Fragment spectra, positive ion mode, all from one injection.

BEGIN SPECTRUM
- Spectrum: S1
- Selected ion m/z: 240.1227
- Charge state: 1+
[85.0648,5][C5H9O+]  [120.0810,5][C8H10N+]  [134.0963,89][C9H12N+]  [152.1069,74][C9H14NO+ (C3H4O3 lost)]  [166.1226,17][C10H16NO+ (C2H2O3 lost)]  [194.1174,30][C11H16NO2+ (CH2O2 lost)]  [198.1125,81][C10H16NO3+ (C2H2O lost)]  [212.1280,33][C11H18NO3+ (CO lost)]  [222.1534,5]  [240.1227,100][C12H18NO4+ (precursor)]
END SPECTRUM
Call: C12H18NO4+; most likely C12H17NO4 as [M+H]+. No structure assigned. Confidence 0.86. Retention 682 s.

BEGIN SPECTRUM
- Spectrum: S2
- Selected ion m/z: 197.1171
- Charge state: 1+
[93.0696,4][C7H9+]  [107.0854,13][C8H11+ (C3H6O3 lost)]  [133.1009,11][C10H13+ (CH2O2 + H2O lost)]  [135.1167,36][C10H15+ (CH2O3 lost)]  [151.1113,3][C10H15O+ (CH2O2 lost)]  [161.0959,15][C11H13O+ (2 H2O lost)]  [179.1065,70][C11H15O2+ (H2O lost)]  [197.1171,100][C11H17O3+ (precursor)]
END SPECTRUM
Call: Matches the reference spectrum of Loliolide. Formula C11H16O3, ion [M+H]+, structure CC1(C)CC(O)CC2(C)OC(=O)C=C12. Retention 671 s.

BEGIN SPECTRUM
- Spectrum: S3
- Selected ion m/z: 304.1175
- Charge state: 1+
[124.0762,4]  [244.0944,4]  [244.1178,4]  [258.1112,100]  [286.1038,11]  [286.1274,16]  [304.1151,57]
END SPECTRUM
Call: No confident match or formula. Retention 645 s.

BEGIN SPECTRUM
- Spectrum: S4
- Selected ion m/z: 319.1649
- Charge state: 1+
[136.0755,9][C8H10NO+]  [138.0912,13][C8H12NO+]  [148.0755,46][C9H10NO+]  [166.0860,100][C9H12NO2+]  [194.0809,16][C10H12NO3+]  [231.1487,20][C14H19N2O+ (C3H4O3 lost)]  [259.1436,5][C15H19N2O2+ (C2H4O2 lost)]  [273.1591,33][C16H21N2O2+ (CH2O2 lost)]  [291.1697,13][C16H23N2O3+ (CO lost)]  [301.1540,6][C17H21N2O3+ (H2O lost)]
END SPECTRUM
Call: Ion formula C17H23N2O4+; adduct and structure open. Confidence 1.00. Retention 676 s.

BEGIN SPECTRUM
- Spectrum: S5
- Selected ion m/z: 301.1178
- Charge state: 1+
[136.0757,6][C8H10NO+]  [148.0756,52][C9H10NO+]  [227.1174,5][C14H15N2O+ (C2H2O3 lost)]  [231.1490,5]  [241.0971,5][C14H13N2O2+ (C2H4O2 lost)]  [255.1125,100][C15H15N2O2+ (CH2O2 lost)]  [259.1439,5]  [273.1592,14]  [283.1079,10][C16H15N2O3+ (H2O lost)]  [301.1176,19][C16H17N2O4+ (precursor)]
END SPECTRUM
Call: Ion formula C16H17N2O4+; adduct and structure open. Confidence 0.94. Retention 678 s.

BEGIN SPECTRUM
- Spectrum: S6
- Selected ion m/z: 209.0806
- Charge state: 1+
[131.0488,5][C9H7O+ (C2H6O3 lost)]  [149.0598,100][C9H9O2+ (C2H4O2 lost)]  [149.0959,14]  [163.0753,5][C10H11O2+ (CH2O2 lost)]  [163.1117,12]  [191.0701,7][C11H11O3+ (H2O lost)]  [191.1066,11]  [209.0807,36][C11H13O4+ (precursor)]
END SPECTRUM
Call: Ion formula C11H13O4+; adduct and structure open. Confidence 1.00. Retention 664 s.

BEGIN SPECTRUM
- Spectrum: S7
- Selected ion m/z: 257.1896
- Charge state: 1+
[81.0698,8][C6H9+]  [131.0854,11][C10H11+]  [145.1006,6][C11H13+]  [157.1013,8][C12H13+]  [159.1169,7][C12H15+ (C6H10O lost)]  [183.1169,10][C14H15+ (C4H10O lost)]  [211.1477,47][C16H19+ (C2H6O lost)]  [239.1434,9]  [239.1787,42][C18H23+ (H2O lost)]  [257.1898,100][C18H25O+ (precursor)]
END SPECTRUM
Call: Ion formula C18H25O+; adduct and structure open. Confidence 1.00. Retention 676 s.

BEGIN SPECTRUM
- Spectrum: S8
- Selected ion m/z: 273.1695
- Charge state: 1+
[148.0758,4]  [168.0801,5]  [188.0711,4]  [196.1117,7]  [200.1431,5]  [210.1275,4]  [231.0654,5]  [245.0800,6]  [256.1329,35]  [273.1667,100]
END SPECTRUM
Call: No confident match or formula. Retention 641 s.

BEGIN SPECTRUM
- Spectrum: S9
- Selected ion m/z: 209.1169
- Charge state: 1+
[67.0543,21][C5H7+]  [93.0699,18][C7H9+]  [95.0490,81][C6H7O+]  [119.0855,17][C9H11+ (C3H6O3 lost)]  [121.1010,46][C9H13+ (C3H4O3 lost)]  [135.1167,17][C10H15+ (C2H2O3 lost)]  [145.1012,22][C11H13+ (CH2O2 + H2O lost)]  [163.1117,100][C11H15O+ (CH2O2 lost)]  [191.1066,49][C12H15O2+ (H2O lost)]  [209.1159,85][C12H17O3+ (precursor)]
END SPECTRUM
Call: Ion formula C12H17O3+; adduct and structure open. Confidence 1.00. Retention 659 s.

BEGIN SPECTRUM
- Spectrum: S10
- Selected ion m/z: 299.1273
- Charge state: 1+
[107.0491,21][C7H7O+ from *Cc1cccc(O)c1]  [133.0648,13][C9H9O+]  [145.0647,5][C10H9O+]  [161.0597,5][C10H9O2+]  [187.0753,18][C12H11O2+]  [205.0858,6][C12H13O3+ (C6H6O lost)]  [239.1063,7][C16H15O2+ (C2H4O2 lost)]  [263.1065,56][C18H15O2+ (2 H2O lost)]  [281.1170,100][C18H17O3+ (H2O lost)]  [299.1278,7][C18H19O4+ (precursor)]
END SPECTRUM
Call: [M+H]+, C18H18O4, O=C1OCC(Cc2cccc(O)c2)C1Cc1cccc(O)c1, Enterolactone [level 2]. Retention 646 s.

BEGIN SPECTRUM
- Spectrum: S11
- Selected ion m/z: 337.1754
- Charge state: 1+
[124.0757,25][C7H10NO+]  [136.0755,12][C8H10NO+]  [148.0756,21][C9H10NO+]  [164.0704,60][C9H10NO2+]  [166.0861,57][C9H12NO2+]  [182.0811,100][C9H12NO3+]  [194.0815,24][C10H12NO3+]  [273.1593,37][C16H21N2O2+ (CH2O2 + H2O lost)]  [291.1695,17][C16H23N2O3+ (CH2O2 lost)]  [319.1611,21]
END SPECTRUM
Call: C17H25N2O5+; most likely C17H24N2O5 as [M+H]+. No structure assigned. Confidence 0.79. Retention 641 s.

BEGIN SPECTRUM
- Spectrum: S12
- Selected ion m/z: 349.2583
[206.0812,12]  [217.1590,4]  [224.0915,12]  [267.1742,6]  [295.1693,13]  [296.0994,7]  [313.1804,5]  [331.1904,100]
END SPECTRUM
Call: No confident match or formula. Retention 665 s.

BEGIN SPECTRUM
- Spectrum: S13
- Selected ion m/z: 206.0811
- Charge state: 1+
[107.0491,5]  [116.0530,15]  [118.0649,23][C8H8N+ from *c1c[nH]c2ccccc12]  [130.0651,23][C9H8N+ indolylmethyl (quinolinium)]  [144.0803,5][C10H10N+ (CH2O3 lost)]  [146.0601,22][C9H8NO+ (C2H4O2 lost)]  [160.0755,61][C10H10NO+ (CH2O2 lost)]  [170.0599,13][C11H8NO+ (2 H2O lost)]  [188.0704,73][C11H10NO2+ (H2O lost)]  [206.0812,100][C11H12NO3+ (precursor)]
END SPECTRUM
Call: Neutral formula C11H11NO3 ([M+H]+); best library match Indolelactic acid, SMILES O=C(O)C(O)Cc1c[nH]c2ccccc12. Retention 644 s.

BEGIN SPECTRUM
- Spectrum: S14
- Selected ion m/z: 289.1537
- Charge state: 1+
[97.0647,26][C6H9O+]  [108.0443,16][C6H6NO+]  [122.0599,34][C7H8NO+]  [138.0913,56][C8H12NO+]  [140.1070,26][C8H14NO+]  [150.0549,95][C8H8NO2+]  [152.0706,14][C8H10NO2+]  [164.0704,39][C9H10NO2+]  [272.1278,28][C16H18NO3+ (NH3 lost)]  [289.1541,100][C16H21N2O3+ (precursor)]
END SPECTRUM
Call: Ion formula C16H21N2O3+; adduct and structure open. Confidence 0.99. Retention 672 s.

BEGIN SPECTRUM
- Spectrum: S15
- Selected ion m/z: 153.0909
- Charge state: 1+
[79.0542,13][C6H7+ (C3H6O2 lost)]  [81.0699,8][C6H9+ (C3H4O2 lost)]  [93.0699,31][C7H9+ (C2H4O2 lost)]  [107.0855,34][C8H11+ (CH2O2 lost)]  [109.0649,13][C7H9O+ (C2H4O lost)]  [111.0803,18][C7H11O+ (C2H2O lost)]  [125.0961,10][C8H13O+ (CO lost)]  [127.0754,9][C7H11O2+ (C2H2 lost)]  [135.0804,41][C9H11O+ (H2O lost)]  [153.0910,100][C9H13O2+ (precursor)]
END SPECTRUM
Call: Ion formula C9H13O2+; adduct and structure open. Confidence 1.00. Retention 663 s.

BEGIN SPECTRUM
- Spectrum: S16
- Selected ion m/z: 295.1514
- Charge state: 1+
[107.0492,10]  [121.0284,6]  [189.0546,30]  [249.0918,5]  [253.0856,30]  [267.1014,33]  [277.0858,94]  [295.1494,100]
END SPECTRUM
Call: No annotation. Retention 641 s.

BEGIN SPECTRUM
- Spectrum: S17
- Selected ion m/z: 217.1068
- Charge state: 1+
[83.0489,5][C5H7O+]  [83.0854,5][C6H11+]  [89.0598,8][C4H9O2+]  [101.0594,4][C5H9O2+]  [111.0440,26][C6H7O2+]  [129.0544,13][C6H9O3+ (C4H8O2 lost)]  [155.0702,96][C8H11O3+ (C2H6O2 lost)]  [173.0809,52][C8H13O4+ (C2H4O lost)]  [199.0965,9][C10H15O4+ (H2O lost)]  [217.1063,100][C10H17O5+ (precursor)]
END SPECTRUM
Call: Ion formula C10H17O5+; adduct and structure open. Confidence 0.99. Retention 658 s.

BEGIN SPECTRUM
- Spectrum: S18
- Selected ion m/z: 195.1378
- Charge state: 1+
[81.0335,47][C5H5O+]  [121.0648,31][C8H9O+ (C4H10O lost)]  [121.1012,33][C9H13+ (C3H6O2 lost)]  [133.1012,24][C10H13+ (C2H6O2 lost)]  [135.1167,78][C10H15+ (C2H4O2 lost)]  [149.1323,20][C11H17+ (CH2O2 lost)]  [159.1168,20][C12H15+ (2 H2O lost)]  [167.1264,22]  [177.1274,56][C12H17O+ (H2O lost)]  [195.1380,100][C12H19O2+ (precursor)]
END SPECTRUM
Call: Ion formula C12H19O2+; adduct and structure open. Likely class: Lactones. Confidence 1.00. Retention 655 s.

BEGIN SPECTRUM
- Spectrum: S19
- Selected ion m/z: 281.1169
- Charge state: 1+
[107.0490,28][C7H7O+]  [133.0647,13][C9H9O+]  [145.0647,4][C10H9O+]  [161.0595,7][C10H9O2+]  [187.0752,18][C12H11O2+ (C6H6O lost)]  [235.1121,2][C17H15O+ (CH2O2 lost)]  [239.1064,5][C16H15O2+ (C2H2O lost)]  [253.1218,1][C17H17O2+ (CO lost)]  [263.1064,21][C18H15O2+ (H2O lost)]  [281.1168,100][C18H17O3+ (precursor)]
END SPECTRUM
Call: Ion formula C18H17O3+; adduct and structure open. Confidence 1.00. Retention 645 s.

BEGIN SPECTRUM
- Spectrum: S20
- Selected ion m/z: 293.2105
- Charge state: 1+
[69.0699,17][C5H9+]  [81.0698,19][C6H9+]  [105.0697,12][C8H9+]  [133.1007,13][C10H13+]  [137.0460,18]  [145.1009,12][C11H13+]  [168.1020,22]  [265.0861,13]  [275.2005,71][C18H27O2+ (H2O lost)]  [293.2104,100][C18H29O3+ (precursor)]
END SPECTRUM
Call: Ion formula C18H29O3+; adduct and structure open. Confidence 1.00. Retention 649 s.

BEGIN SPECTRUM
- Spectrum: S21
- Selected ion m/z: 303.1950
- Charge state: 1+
[131.0856,24][C10H11+]  [211.1480,60][C16H19+ (C3H8O3 lost)]  [239.1429,16][C17H19O+ (C2H8O2 lost)]  [239.1788,25][C18H23+ (CH2O2 + H2O lost)]  [257.1276,34]  [257.1543,37][C17H21O2+ (C2H6O lost)]  [257.1880,14]  [285.1233,21]  [285.1844,91][C19H25O2+ (H2O lost)]  [303.1960,100][C19H27O3+ (precursor)]
END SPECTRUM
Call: Ion formula C19H27O3+; adduct and structure open. Confidence 1.00. Retention 677 s.

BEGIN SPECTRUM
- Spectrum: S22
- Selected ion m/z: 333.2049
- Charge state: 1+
[126.0914,22]  [133.0647,23][C9H9O+]  [236.0894,21]  [241.1947,22][C18H25+ (C2H4O4 lost)]  [269.1885,34]  [287.2007,49][C19H27O2+ (CH2O2 lost)]  [297.1853,22][C20H25O2+ (2 H2O lost)]  [315.1290,29]  [315.1950,54][C20H27O3+ (H2O lost)]  [333.2080,100][C20H29O4+ (precursor)]
END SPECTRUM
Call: Ion formula C20H29O4+; adduct and structure open. Confidence 0.93. Retention 669 s.

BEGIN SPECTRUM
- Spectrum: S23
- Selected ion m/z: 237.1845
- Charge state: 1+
[81.0699,18][C6H9+]  [95.0855,76][C7H11+]  [97.1011,11][C7H13+]  [109.1011,57][C8H13+]  [121.1011,31][C9H13+]  [123.1169,27][C9H15+]  [137.1324,16][C10H17+]  [177.1639,19][C13H21+ (C2H4O2 lost)]  [219.1740,13][C15H23O+ (H2O lost)]  [237.1844,100][C15H25O2+ (precursor)]
END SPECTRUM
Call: C15H25O2+; most likely C15H24O2 as [M+H]+. No structure assigned. Confidence 0.86. Retention 660 s.

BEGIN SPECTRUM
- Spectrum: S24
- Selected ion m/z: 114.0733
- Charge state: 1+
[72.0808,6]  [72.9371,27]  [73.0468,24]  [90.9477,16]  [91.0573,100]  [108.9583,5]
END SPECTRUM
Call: Unknown. Retention 637 s.

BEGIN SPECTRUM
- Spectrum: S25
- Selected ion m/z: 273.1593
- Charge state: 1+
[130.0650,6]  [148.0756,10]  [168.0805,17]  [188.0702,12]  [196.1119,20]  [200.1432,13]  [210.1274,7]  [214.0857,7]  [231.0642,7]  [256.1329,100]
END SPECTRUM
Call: Not annotated. Retention 643 s.

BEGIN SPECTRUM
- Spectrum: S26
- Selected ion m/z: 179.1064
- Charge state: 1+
[55.0181,4][C3H3O+]  [93.0696,3][C7H9+ (C4H6O2 lost)]  [105.0697,6][C8H9+ (C3H6O2 lost)]  [107.0856,11][C8H11+ (C3H4O2 lost)]  [119.0854,9][C9H11+ (C2H4O2 lost)]  [133.0650,7][C9H9O+ (C2H6O lost)]  [133.1011,24][C10H13+ (CH2O2 lost)]  [155.9748,3]  [161.0960,19][C11H13O+ (H2O lost)]  [179.1065,100][C11H15O2+ (precursor)]
END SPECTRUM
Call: Ion formula C11H15O2+; adduct and structure open. Confidence 1.00. Retention 669 s.

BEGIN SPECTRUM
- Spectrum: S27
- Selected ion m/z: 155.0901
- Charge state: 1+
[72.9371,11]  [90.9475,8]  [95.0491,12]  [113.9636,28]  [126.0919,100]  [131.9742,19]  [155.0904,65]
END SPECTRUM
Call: No confident match or formula. Retention 675 s.

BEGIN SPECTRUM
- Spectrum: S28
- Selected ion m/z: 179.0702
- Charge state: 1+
[71.0493,23][C4H7O+]  [105.0699,9][C8H9+ (C2H2O3 lost)]  [109.0286,7][C6H5O2+ (C4H6O lost)]  [119.0853,14]  [133.1014,19]  [137.0233,9][C7H5O3+ (C3H6 lost)]  [155.9747,8]  [161.0960,13]  [161.1328,8]  [179.0714,100][C10H11O3+ (precursor)]
END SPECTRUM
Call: Ion formula C10H11O3+; adduct and structure open. Confidence 0.98. Retention 680 s.

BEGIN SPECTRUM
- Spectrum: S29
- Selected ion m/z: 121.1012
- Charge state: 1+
[65.0386,6][C5H5+ (C4H8 lost)]  [79.0542,30][C6H7+ (C3H6 lost)]  [91.0543,38][C7H7+ (C2H6 lost)]  [92.0787,5]  [93.0699,100][C7H9+ (C2H4 lost)]  [95.0491,12]  [103.0541,30]  [105.0697,33][C8H9+ (CH4 lost)]  [119.0858,5]  [121.1010,84][C9H13+ (precursor)]
END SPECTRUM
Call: Ion formula C9H13+; adduct and structure open. Confidence 1.00. Retention 658 s.
Ranked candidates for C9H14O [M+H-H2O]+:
2-methylocta-3,5,7-trien-2-ol, C=CC=CC=CC(C)(C)O (0.03)
nona-3,5,7-trien-2-ol, CC=CC=CC=CC(C)O (0.03)
2,6-dimethylhept-5-en-3-yn-2-ol, CC(C)=CC#CC(C)(C)O (0.03)
something else (0.91)

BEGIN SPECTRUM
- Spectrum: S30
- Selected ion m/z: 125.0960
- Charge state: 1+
[55.0181,13][C3H3O+ (C5H10 lost)]  [55.0545,75][C4H7+ (C4H6O lost)]  [67.0544,14][C5H7+ (C3H6O lost)]  [69.0700,18][C5H9+ (C3H4O lost)]  [79.0542,19][C6H7+ (C2H6O lost)]  [81.0699,36][C6H9+ (C2H4O lost)]  [83.0854,9][C6H11+ (C2H2O lost)]  [97.1011,37][C7H13+ (CO lost)]  [107.0854,19][C8H11+ (H2O lost)]  [125.0960,100][C8H13O+ (precursor)]
END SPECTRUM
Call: Ion formula C8H13O+; adduct and structure open. Confidence 1.00. Retention 668 s.

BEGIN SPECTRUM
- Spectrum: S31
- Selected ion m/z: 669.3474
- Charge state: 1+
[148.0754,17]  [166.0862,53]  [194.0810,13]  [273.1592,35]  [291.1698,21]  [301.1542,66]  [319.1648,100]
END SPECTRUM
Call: Not annotated. Retention 680 s.

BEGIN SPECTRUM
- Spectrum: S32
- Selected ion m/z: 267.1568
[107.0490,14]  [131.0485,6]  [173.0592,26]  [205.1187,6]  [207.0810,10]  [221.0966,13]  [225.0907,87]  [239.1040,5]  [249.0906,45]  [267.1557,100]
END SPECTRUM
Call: No annotation. Retention 649 s.

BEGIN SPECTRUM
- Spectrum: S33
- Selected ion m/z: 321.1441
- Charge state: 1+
[83.0854,26][C6H11+]  [126.0913,53][C7H12NO+]  [196.0966,16][C10H14NO3+]  [257.1280,79][C15H17N2O2+ (CH2O2 + H2O lost)]  [258.1132,38][C15H16NO3+ (CH5NO2 lost)]  [275.1379,12][C15H19N2O3+ (CH2O2 lost)]  [285.1224,25][C16H17N2O3+ (2 H2O lost)]  [286.1060,11]  [303.1336,100][C16H19N2O4+ (H2O lost)]  [304.1177,97][C16H18NO5+ (NH3 lost)]
END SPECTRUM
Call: Ion formula C16H21N2O5+; adduct and structure open. Confidence 1.00. Retention 660 s.

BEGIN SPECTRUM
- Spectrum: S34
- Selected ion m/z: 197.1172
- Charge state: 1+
[107.0853,17][C8H11+ (C3H6O3 lost)]  [133.1016,11][C10H13+ (CH2O2 + H2O lost)]  [135.1169,39][C10H15+ (CH2O3 lost)]  [137.0602,5][C8H9O2+ (C3H8O lost)]  [151.0755,6][C9H11O2+ (C2H6O lost)]  [151.1118,5][C10H15O+ (CH2O2 lost)]  [161.0960,13][C11H13O+ (2 H2O lost)]  [179.0713,12]  [179.1066,77][C11H15O2+ (H2O lost)]  [197.1173,100][C11H17O3+ (precursor)]
END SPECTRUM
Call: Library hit: Loliolide; C11H16O3; [M+H]+; OC1CC(C)(C)C2=CC(=O)OC2(C)C1. A positional isomer or stereoisomer could give the same spectrum. Retention 637 s.

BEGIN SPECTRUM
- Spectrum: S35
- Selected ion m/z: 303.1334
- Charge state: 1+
[229.1332,5][C14H17N2O+ (C2H2O3 lost)]  [257.1280,100][C15H17N2O2+ (CH2O2 lost)]  [259.1437,4][C15H19N2O2+ (CO2 lost)]  [285.1229,13][C16H17N2O3+ (H2O lost)]  [303.1336,29][C16H19N2O4+ (precursor)]
END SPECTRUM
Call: Ion formula C16H19N2O4+; adduct and structure open. Confidence 1.00. Retention 660 s.

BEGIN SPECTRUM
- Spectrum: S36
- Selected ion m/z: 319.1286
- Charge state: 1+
[55.0546,24][C4H7+]  [83.0855,57][C6H11+]  [126.0913,100][C7H12NO+]  [168.0654,8][C8H10NO3+]  [169.0731,9]  [271.1440,7]  [273.1233,5][C15H17N2O3+ (CH2O2 lost)]  [301.1538,4]
END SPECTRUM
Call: Ion formula probably C16H19N2O5+. Confidence 0.61. Retention 647 s.

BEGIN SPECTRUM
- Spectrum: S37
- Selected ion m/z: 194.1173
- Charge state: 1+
[55.0544,8][C4H7+]  [69.0700,4][C5H9+]  [97.1011,16][C7H13+ (C4H3NO2 lost)]  [98.0600,11][C5H8NO+ (C6H8O lost)]  [121.1011,2][C9H13+ (C2H3NO2 lost)]  [124.1120,17][C8H14N+ (C3H2O2 lost)]  [138.1277,32][C9H16N+ (C2O2 lost)]  [152.1069,14][C9H14NO+ (C2H2O lost)]  [166.1225,41][C10H16NO+ (CO lost)]  [194.1174,100][C11H16NO2+ (precursor)]
END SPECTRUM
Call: Ion formula C11H16NO2+; adduct and structure open. Confidence 0.92. Retention 672 s.

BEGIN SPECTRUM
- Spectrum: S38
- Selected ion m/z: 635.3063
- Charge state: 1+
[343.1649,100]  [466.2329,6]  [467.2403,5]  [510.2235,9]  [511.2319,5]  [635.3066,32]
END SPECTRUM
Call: No annotation. Retention 643 s.

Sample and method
Source: Homo sapiens
Method: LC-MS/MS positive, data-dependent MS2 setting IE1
Treatment: omnivore diet
Extract: wet
Material: stool
Title: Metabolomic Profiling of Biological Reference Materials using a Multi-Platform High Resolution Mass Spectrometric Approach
